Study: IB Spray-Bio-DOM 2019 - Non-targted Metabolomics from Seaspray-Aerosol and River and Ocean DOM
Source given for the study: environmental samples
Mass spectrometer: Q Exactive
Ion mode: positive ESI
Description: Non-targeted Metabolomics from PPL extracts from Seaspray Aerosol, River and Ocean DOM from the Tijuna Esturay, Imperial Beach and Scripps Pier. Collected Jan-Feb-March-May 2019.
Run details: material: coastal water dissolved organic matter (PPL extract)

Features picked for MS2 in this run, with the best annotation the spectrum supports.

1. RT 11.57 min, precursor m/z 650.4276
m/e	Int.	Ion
93.070	0.241	C7H9+
95.086	0.257	C7H11+
97.065	0.225	C6H9O+
109.065	0.420	C7H9O+
119.086	0.272	C9H11+
121.065	0.248	C8H9O+
121.102	0.292	C9H13+
127.112	0.806	C8H15O+
139.076	0.223	C8H11O2+
155.107	0.377	C9H15O2+
249.149	0.315	C15H21O3+
459.312	0.947	C28H43O5+ loss of C8H17NO4
597.380	1.000	C36H53O7+ loss of 2 H2O + NH3
615.390	0.586	C36H55O8+ loss of H2O + NH3
C36H60NO9+; most likely C36H56O9 as [M+NH4]+. No structure assigned.

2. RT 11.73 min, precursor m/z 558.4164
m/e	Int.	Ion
81.070	0.482	C6H9+
84.045	0.771	C4H6NO+
85.029	0.293	C4H5O2+
95.086	0.614	C7H11+
102.055	0.434	C4H8NO2+
107.086	0.309	C8H11+
109.101	0.461	C8H13+
121.101	0.259	C9H13+
135.117	0.274	C10H15+
159.117	0.272	C12H15+
161.133	0.280	C12H17+
439.358	0.284	C30H47O2+ loss of C4H9NO3
457.368	1.000	C30H49O3+ loss of C4H7NO2
558.417	0.273	C34H56NO5+ (precursor)
Composition C34H56NO5+; not identified further.

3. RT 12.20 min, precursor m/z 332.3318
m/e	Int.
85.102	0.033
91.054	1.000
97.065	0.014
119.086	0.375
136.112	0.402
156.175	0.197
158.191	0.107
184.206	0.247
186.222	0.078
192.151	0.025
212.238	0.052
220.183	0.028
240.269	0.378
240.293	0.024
No annotation.

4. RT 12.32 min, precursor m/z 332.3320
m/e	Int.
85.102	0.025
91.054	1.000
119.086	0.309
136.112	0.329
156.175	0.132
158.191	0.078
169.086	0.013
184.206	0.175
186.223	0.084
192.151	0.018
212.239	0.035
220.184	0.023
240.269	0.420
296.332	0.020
No confident match or formula.

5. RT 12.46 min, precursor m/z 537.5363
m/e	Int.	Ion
281.296	0.302	C18H37N2+
282.280	1.000	C18H36NO+
299.064	0.024
299.306	0.201	C18H39N2O+
300.062	0.024
310.311	0.012
327.079	0.518
397.157	0.333
413.323	0.010
467.236	0.361
537.536	0.077	C34H69N2O2+ (precursor)
C34H69N2O2+; most likely C34H68N2O2 as [M+H]+. No structure assigned. Class: Fatty Acyls.
Ranked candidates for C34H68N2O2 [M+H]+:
- N-[2-(hexadecanoylamino)ethyl]hexadecanamide, CCCCCCCCCCCCCCCC(=O)NCCNC(=O)CCCCCCCCCCCCCCC 0.37
- 2-hexyl-N-[2-(2-hexyldecanoylamino)ethyl]decanamide, CCCCCCCCC(CCCCCC)C(=O)NCCNC(=O)C(CCCCCC)CCCCCCCC 0.03
- other 0.60

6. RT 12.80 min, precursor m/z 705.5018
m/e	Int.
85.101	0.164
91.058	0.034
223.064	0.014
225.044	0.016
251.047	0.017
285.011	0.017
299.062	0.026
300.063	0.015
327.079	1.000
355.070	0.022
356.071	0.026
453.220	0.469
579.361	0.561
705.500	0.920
Not annotated.

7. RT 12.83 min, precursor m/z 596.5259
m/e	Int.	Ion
123.117	0.102	C9H15+
133.102	0.146	C10H13+
147.117	0.078	C11H15+
155.071	0.071	C8H11O3+
165.128	0.294	C11H17O+
175.112	0.097	C12H15O+
193.123	0.118	C12H17O2+
221.118	0.141	C13H17O3+
249.185	0.245	C16H25O2+
277.180	0.627	C17H25O3+
463.415	0.205	C30H55O3+ loss of C6H15NO2
519.478	1.000	C34H63O3+ loss of C2H7NO2
529.462	0.199	C35H61O3+ loss of CH9NO2
547.472	0.233	C35H63O4+ loss of CH7NO
C36H70NO5+; most likely C36H66O5 as [M+NH4]+. No structure assigned.

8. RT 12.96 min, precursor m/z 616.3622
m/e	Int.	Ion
81.070	0.051	C6H9+
89.059	0.039
95.086	0.098	C7H11+
104.107	0.100	C5H14NO+
166.123	0.044	C10H16NO+
282.278	0.073
426.338	0.167	C28H44NO2+ loss of C3H11O7P
444.347	0.117	C28H46NO3+ loss of C3H9O6P
500.378	0.190
518.385	0.707	C31H52NO5+ loss of H3PO4
524.311	0.112
598.353	0.162	C31H53NO8P+ loss of H2O
598.537	0.075
616.359	1.000	C31H55NO9P+ (precursor)
Formula C31H54NO9P ([M+H]+), rings plus double bonds: 6. No structure assigned.

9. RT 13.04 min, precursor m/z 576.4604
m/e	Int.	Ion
79.054	0.020	C6H7+
81.070	0.019	C6H9+
91.055	0.028	C7H7+
93.070	0.025	C7H9+
95.086	0.022	C7H11+
104.107	0.054	C5H14NO+
105.070	0.021	C8H9+
119.086	0.014	C9H11+
158.081	0.016	C7H12NO3+
334.237	0.117	C18H33NNaO3+
352.251	0.015
495.403	0.025	C28H56NaO5+ loss of C5H7N
544.387	0.027
576.461	1.000	C33H63NNaO5+ (precursor)
C33H63NNaO5+; most likely C33H63NO5 as [M+Na]+. No structure assigned. Class: Carboxylic acids and derivatives.
Ranked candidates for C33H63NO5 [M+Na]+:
- NAGly 15:0/16:0, CCCCCCCCCCCCCCC(=O)OC(CCCCCCCC)CCCCCCC(=O)NCC(=O)O 0.10
- Topostin B-553, CCCCCCCCCCCCCC(CC(=O)NCC(=O)O)OC(=O)CCCCCCCCCCCC(C)C 0.06
- other 0.84
